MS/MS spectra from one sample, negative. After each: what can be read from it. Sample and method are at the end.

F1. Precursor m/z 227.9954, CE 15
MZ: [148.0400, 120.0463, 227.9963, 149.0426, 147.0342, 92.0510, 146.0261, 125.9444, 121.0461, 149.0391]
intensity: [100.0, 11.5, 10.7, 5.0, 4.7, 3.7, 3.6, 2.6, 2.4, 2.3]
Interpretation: C8H6NO5S-; most likely C8H7NO5S as [M-H]-. No structure assigned. (p = 0.98). It comes off at 1.4 min.
Structure candidates for C8H7NO5S [M-H]-, most likely first: (2-oxo-1,3-dihydroindol-5-yl) hydrogen sulfate, O=C1Cc2cc(OS(=O)(=O)O)ccc2N1, p=0.22; (5-hydroxy-1H-indol-6-yl) hydrogen sulfate, O=S(=O)(O)Oc1cc2[nH]ccc2cc1O, p=0.07; O=C1Cc2ccc(OS(=O)(=O)O)cc2N1 (in silico), p=0.04; something else, p=0.67
Peak formulas, by exact mass: 120.0463 = C7H6NO-; 148.0400 = C8H6NO2- (loss of SO3); 227.9963 = precursor

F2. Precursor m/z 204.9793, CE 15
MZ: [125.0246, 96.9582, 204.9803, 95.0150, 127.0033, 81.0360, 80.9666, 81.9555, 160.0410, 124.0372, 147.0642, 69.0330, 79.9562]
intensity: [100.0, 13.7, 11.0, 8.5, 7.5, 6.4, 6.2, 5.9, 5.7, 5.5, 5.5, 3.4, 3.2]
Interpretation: C6H5O6S-; most likely C6H6O6S as [M-H]-. No structure assigned. Class: Organic sulfuric acids and derivatives. (p = 0.97). It comes off at 1.6 min.
Peak formulas, by exact mass: 80.9666 = HO3S-; 81.0360 = C5H5O-; 95.0150 = C5H3O2-; 125.0246 = C6H5O3- (loss of SO3); 127.0033 = C5H3O4- (loss of CH2O2S); 204.9803 = precursor

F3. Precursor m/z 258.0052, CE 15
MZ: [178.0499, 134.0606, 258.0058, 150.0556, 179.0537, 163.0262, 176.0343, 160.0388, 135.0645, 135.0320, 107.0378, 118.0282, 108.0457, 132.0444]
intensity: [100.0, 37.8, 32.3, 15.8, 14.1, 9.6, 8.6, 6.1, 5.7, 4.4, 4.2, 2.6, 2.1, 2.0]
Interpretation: C9H8NO6S-; most likely C9H9NO6S as [M-H]-. No structure assigned. (p = 0.98). It comes off at 1.8 min.
Peak formulas, by exact mass: 134.0606 = C8H8NO-; 150.0556 = C8H8NO2-; 176.0343 = C9H6NO3- (loss of H2O3S); 178.0499 = C9H8NO3- (loss of SO3); 258.0058 = precursor

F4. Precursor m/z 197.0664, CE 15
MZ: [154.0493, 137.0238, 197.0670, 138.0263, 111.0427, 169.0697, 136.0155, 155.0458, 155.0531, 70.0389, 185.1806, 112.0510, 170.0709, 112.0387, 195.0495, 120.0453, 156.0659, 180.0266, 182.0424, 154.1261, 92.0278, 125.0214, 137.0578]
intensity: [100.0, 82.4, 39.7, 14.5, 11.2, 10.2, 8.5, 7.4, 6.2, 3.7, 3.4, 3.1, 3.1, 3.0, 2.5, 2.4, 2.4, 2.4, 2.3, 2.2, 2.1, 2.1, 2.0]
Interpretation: C7H9N4O3-; most likely C7H10N4O3 as [M-H]-. No structure assigned. Class: Diazines. (p = 0.96). It comes off at 1.8 min.
Structure candidates for C7H10N4O3 [M-H]-, most likely first: CN(C=O)c1c(N)[nH]c(=O)n(C)c1=O, p=0.06; CNc1[nH]c(=O)[nH]c(=O)c1N(C)C=O, p=0.06; 6-Amino-5-(N-methylformylamino)-1-methyluracil, CN(C=O)c1c(N)n(C)c(=O)[nH]c1=O, p=0.04; 6-Amino-5-formamido-1,3-dimethyluracil, Cn1c(N)c(NC=O)c(=O)n(C)c1=O, p=0.03; something else, p=0.81
Peak formulas, by exact mass: 155.0458 = C6H7N2O3- (loss of CH2N2); 197.0670 = precursor

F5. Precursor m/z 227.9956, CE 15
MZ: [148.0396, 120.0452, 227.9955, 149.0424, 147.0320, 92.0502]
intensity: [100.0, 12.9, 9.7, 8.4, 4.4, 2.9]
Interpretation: C8H6NO5S-; most likely C8H7NO5S as [M-H]-. No structure assigned. (p = 0.99). It comes off at 1.8 min.
Structure candidates for C8H7NO5S [M-H]-, most likely first: (2-oxo-1,3-dihydroindol-5-yl) hydrogen sulfate, O=C1Cc2cc(OS(=O)(=O)O)ccc2N1, p=0.22; (5-hydroxy-1H-indol-6-yl) hydrogen sulfate, O=S(=O)(O)Oc1cc2[nH]ccc2cc1O, p=0.07; O=C1Cc2ccc(OS(=O)(=O)O)cc2N1 (in silico), p=0.04; something else, p=0.67
Peak formulas, by exact mass: 120.0452 = C7H6NO-; 148.0396 = C8H6NO2- (loss of SO3); 227.9955 = precursor

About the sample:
Acquired on: Waters SYNAPT G2-S
